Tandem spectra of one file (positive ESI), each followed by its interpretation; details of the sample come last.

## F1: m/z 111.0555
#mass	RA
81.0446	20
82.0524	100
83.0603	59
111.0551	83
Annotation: Likely formula C5H6N2O ([M+H]+, ion C5H7N2O+). Class: Azoles. Observed at 2.2 min.
Chance of each structure for C5H6N2O [M+H]+: Imidazole-4-acetaldehyde, O=CCc1c[nH]cn1, p=0.54 | something else, p=0.46
Peak assignments: m/z 81.0446 C4H5N2+ (CH2O lost) | m/z 83.0603 C4H7N2+ (CO lost) | m/z 111.0551 C5H7N2O+ (precursor)

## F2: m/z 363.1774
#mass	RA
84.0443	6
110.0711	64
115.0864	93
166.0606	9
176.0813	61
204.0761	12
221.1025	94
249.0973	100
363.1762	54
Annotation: [M+H]+, C16H22N6O4, NC(=O)C1CCCN1C(=O)C(Cc1cnc[nH]1)NC(=O)C1CCC(=O)N1, Thyrotropin releasing hormone [level 2]. (Organic acids and derivatives > Carboxylic acids and derivatives). Observed at 2.2 min.
Peak assignments: m/z 84.0443 C4H6NO+ (piece *C1CCC(=O)N1) | m/z 110.0711 C5H8N3+ histidine immonium | m/z 115.0864 C5H11N2O+ (piece *N1CCCC1C(N)=O) | m/z 166.0606 C7H8N3O2+ | m/z 176.0813 C9H10N3O+ | m/z 204.0761 C10H10N3O2+ | m/z 221.1025 C10H13N4O2+ (piece *C(Cc1cnc[nH]1)NC(=O)C1CCC(=O)N1) | m/z 249.0973 C11H13N4O3+ (piece *C(=O)C(Cc1cnc[nH]1)NC(=O)C1CCC(=O)N1) | m/z 363.1762 C16H23N6O4+ (precursor)

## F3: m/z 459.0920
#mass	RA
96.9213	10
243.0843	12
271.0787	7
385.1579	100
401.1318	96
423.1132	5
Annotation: No annotation. Observed at 2.2 min.

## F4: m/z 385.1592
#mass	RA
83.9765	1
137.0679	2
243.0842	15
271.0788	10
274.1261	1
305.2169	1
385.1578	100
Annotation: [M+Na]+ of C16H22N6O4: Thyrotropin releasing hormone, NC(=O)C1CCCN1C(=O)C(Cc1cnc[nH]1)NC(=O)C1CCC(=O)N1, or an isomer much like it. Class: Polypeptides. Observed at 2.2 min.
Chance of each structure for C16H22N6O4 [M+Na]+: Thyrotropin releasing hormone, NC(=O)C1CCCN1C(=O)C(Cc1cnc[nH]1)NC(=O)C1CCC(=O)N1, p=0.98 | something else, p=0.02
Peak assignments: m/z 137.0679 C5H10N2NaO+ | m/z 271.0788 C11H12N4NaO3+ | m/z 274.1261 C11H17N5NaO2+ | m/z 385.1578 C16H22N6NaO4+ (precursor)

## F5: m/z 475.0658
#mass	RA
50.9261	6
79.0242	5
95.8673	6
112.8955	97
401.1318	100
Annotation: Not annotated. Observed at 2.3 min.

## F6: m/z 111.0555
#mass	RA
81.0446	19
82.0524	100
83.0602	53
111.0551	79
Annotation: Likely formula C5H6N2O ([M+H]+, ion C5H7N2O+). Class: Azoles. Observed at 2.3 min.
Chance of each structure for C5H6N2O [M+H]+: Imidazole-4-acetaldehyde, O=CCc1c[nH]cn1, p=0.54 | something else, p=0.46
Peak assignments: m/z 81.0446 C4H5N2+ (CH2O lost) | m/z 83.0602 C4H7N2+ (CO lost) | m/z 111.0551 C5H7N2O+ (precursor)

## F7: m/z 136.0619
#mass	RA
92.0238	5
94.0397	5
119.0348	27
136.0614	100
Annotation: The ion is C5H6N5+. Observed at 2.3 min.
Peak assignments: m/z 92.0238 C4H2N3+ (CH4N2 lost) | m/z 94.0397 C4H4N3+ (CH2N2 lost) | m/z 119.0348 C5H3N4+ (NH3 lost) | m/z 136.0614 C5H6N5+ (precursor)

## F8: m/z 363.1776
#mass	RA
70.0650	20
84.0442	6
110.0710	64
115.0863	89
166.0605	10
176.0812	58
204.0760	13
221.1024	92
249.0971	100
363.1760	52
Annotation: Thyrotropin releasing hormone, C16H22N6O4, [M+H]+, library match (level 2). SMILES NC(=O)C1CCCN1C(=O)C(Cc1cnc[nH]1)NC(=O)C1CCC(=O)N1. Class: Organic acids and derivatives > Carboxylic acids and derivatives. Observed at 2.3 min.
Peak assignments: m/z 70.0650 C4H8N+ pyrrolinium (proline/pyrrolidine immonium) | m/z 84.0442 C4H6NO+ (piece *C1CCC(=O)N1) | m/z 110.0710 C5H8N3+ histidine immonium | m/z 115.0863 C5H11N2O+ (piece *N1CCCC1C(N)=O) | m/z 166.0605 C7H8N3O2+ | m/z 176.0812 C9H10N3O+ | m/z 204.0760 C10H10N3O2+ | m/z 221.1024 C10H13N4O2+ (piece *C(Cc1cnc[nH]1)NC(=O)C1CCC(=O)N1) | m/z 249.0971 C11H13N4O3+ (piece *C(=O)C(Cc1cnc[nH]1)NC(=O)C1CCC(=O)N1) | m/z 363.1760 C16H23N6O4+ (precursor)

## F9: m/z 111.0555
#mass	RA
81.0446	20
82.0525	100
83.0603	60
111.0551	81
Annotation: Likely formula C5H6N2O ([M+H]+, ion C5H7N2O+). Class: Azoles. Observed at 2.4 min.
Chance of each structure for C5H6N2O [M+H]+: Imidazole-4-acetaldehyde, O=CCc1c[nH]cn1, p=0.54 | something else, p=0.46
Peak assignments: m/z 81.0446 C4H5N2+ (CH2O lost) | m/z 83.0603 C4H7N2+ (CO lost) | m/z 111.0551 C5H7N2O+ (precursor)

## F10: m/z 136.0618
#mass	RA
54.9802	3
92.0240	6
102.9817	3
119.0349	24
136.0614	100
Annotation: The ion is C5H6N5+. Class: Imidazopyrimidines. Observed at 2.4 min.
Peak assignments: m/z 92.0240 C4H2N3+ (CH4N2 lost) | m/z 119.0349 C5H3N4+ (NH3 lost) | m/z 136.0614 C5H6N5+ (precursor)

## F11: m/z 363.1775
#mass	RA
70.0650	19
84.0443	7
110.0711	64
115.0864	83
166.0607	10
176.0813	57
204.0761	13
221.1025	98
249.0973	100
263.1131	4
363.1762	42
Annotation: [M+H]+, C16H22N6O4, NC(=O)C1CCCN1C(=O)C(Cc1cnc[nH]1)NC(=O)C1CCC(=O)N1, Thyrotropin releasing hormone [level 2]. Class: Organic acids and derivatives > Carboxylic acids and derivatives. Observed at 2.4 min.
Peak assignments: m/z 70.0650 C4H8N+ pyrrolinium (proline/pyrrolidine immonium) | m/z 84.0443 C4H6NO+ (piece *C1CCC(=O)N1) | m/z 110.0711 C5H8N3+ histidine immonium | m/z 115.0864 C5H11N2O+ (piece *N1CCCC1C(N)=O) | m/z 166.0607 C7H8N3O2+ | m/z 176.0813 C9H10N3O+ | m/z 204.0761 C10H10N3O2+ | m/z 221.1025 C10H13N4O2+ (piece *C(Cc1cnc[nH]1)NC(=O)C1CCC(=O)N1) | m/z 249.0973 C11H13N4O3+ (piece *C(=O)C(Cc1cnc[nH]1)NC(=O)C1CCC(=O)N1) | m/z 263.1131 C12H15N4O3+ | m/z 363.1762 C16H23N6O4+ (precursor)

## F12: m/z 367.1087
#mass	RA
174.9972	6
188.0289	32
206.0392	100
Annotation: Not annotated. Observed at 2.4 min.

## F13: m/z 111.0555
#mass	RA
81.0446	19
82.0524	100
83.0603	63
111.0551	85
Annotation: Likely formula C5H6N2O ([M+H]+, ion C5H7N2O+). Class: Azoles. Observed at 2.4 min.
Chance of each structure for C5H6N2O [M+H]+: Imidazole-4-acetaldehyde, O=CCc1c[nH]cn1, p=0.54 | something else, p=0.46
Peak assignments: m/z 81.0446 C4H5N2+ (CH2O lost) | m/z 83.0603 C4H7N2+ (CO lost) | m/z 111.0551 C5H7N2O+ (precursor)

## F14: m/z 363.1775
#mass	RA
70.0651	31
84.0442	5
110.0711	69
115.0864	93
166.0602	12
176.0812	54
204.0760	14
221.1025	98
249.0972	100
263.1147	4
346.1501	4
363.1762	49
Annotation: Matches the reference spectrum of Thyrotropin releasing hormone. Formula C16H22N6O4, ion [M+H]+, structure NC(=O)C1CCCN1C(=O)C(Cc1cnc[nH]1)NC(=O)C1CCC(=O)N1. Compound class: Organic acids and derivatives / Carboxylic acids and derivatives. Observed at 2.5 min.
Peak assignments: m/z 70.0651 C4H8N+ pyrrolinium (proline/pyrrolidine immonium) | m/z 84.0442 C4H6NO+ (piece *C1CCC(=O)N1) | m/z 110.0711 C5H8N3+ histidine immonium | m/z 115.0864 C5H11N2O+ (piece *N1CCCC1C(N)=O) | m/z 166.0602 C7H8N3O2+ | m/z 176.0812 C9H10N3O+ | m/z 204.0760 C10H10N3O2+ | m/z 221.1025 C10H13N4O2+ (piece *C(Cc1cnc[nH]1)NC(=O)C1CCC(=O)N1) | m/z 249.0972 C11H13N4O3+ (piece *C(=O)C(Cc1cnc[nH]1)NC(=O)C1CCC(=O)N1) | m/z 346.1501 C16H20N5O4+ (NH3 lost) | m/z 363.1762 C16H23N6O4+ (precursor)

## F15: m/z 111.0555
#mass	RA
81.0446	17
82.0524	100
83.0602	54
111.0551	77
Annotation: Likely formula C5H6N2O ([M+H]+, ion C5H7N2O+). Class: Azoles. Observed at 2.5 min.
Chance of each structure for C5H6N2O [M+H]+: Imidazole-4-acetaldehyde, O=CCc1c[nH]cn1, p=0.54 | something else, p=0.46
Peak assignments: m/z 81.0446 C4H5N2+ (CH2O lost) | m/z 83.0602 C4H7N2+ (CO lost) | m/z 111.0551 C5H7N2O+ (precursor)

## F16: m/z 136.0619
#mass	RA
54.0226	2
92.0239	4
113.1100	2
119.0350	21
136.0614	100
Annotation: The ion is C5H6N5+. Class: Imidazopyrimidines. Observed at 2.5 min.
Peak assignments: m/z 92.0239 C4H2N3+ (CH4N2 lost) | m/z 119.0350 C5H3N4+ (NH3 lost) | m/z 136.0614 C5H6N5+ (precursor)

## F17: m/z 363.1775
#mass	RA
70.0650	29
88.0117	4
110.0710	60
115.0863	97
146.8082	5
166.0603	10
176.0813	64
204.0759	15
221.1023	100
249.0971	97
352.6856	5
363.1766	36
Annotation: [M+H]+ of Thyrotropin releasing hormone (C16H22N6O4); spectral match. NC(=O)C1CCCN1C(=O)C(Cc1cnc[nH]1)NC(=O)C1CCC(=O)N1. Compound class: Carboxylic acids and derivatives. Observed at 2.6 min.
Peak assignments: m/z 70.0650 C4H8N+ pyrrolinium (proline/pyrrolidine immonium) | m/z 110.0710 C5H8N3+ histidine immonium | m/z 115.0863 C5H11N2O+ (piece *N1CCCC1C(N)=O) | m/z 166.0603 C7H8N3O2+ | m/z 176.0813 C9H10N3O+ | m/z 204.0759 C10H10N3O2+ | m/z 221.1023 C10H13N4O2+ (piece *C(Cc1cnc[nH]1)NC(=O)C1CCC(=O)N1) | m/z 249.0971 C11H13N4O3+ (piece *C(=O)C(Cc1cnc[nH]1)NC(=O)C1CCC(=O)N1) | m/z 363.1766 C16H23N6O4+ (precursor)

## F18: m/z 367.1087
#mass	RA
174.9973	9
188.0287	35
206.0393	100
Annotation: No confident match or formula. Observed at 2.6 min.

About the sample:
MS platform: Thermo Fusion
This injection: material: metabolite standards; run type: standard; method: positive ion mode
Project: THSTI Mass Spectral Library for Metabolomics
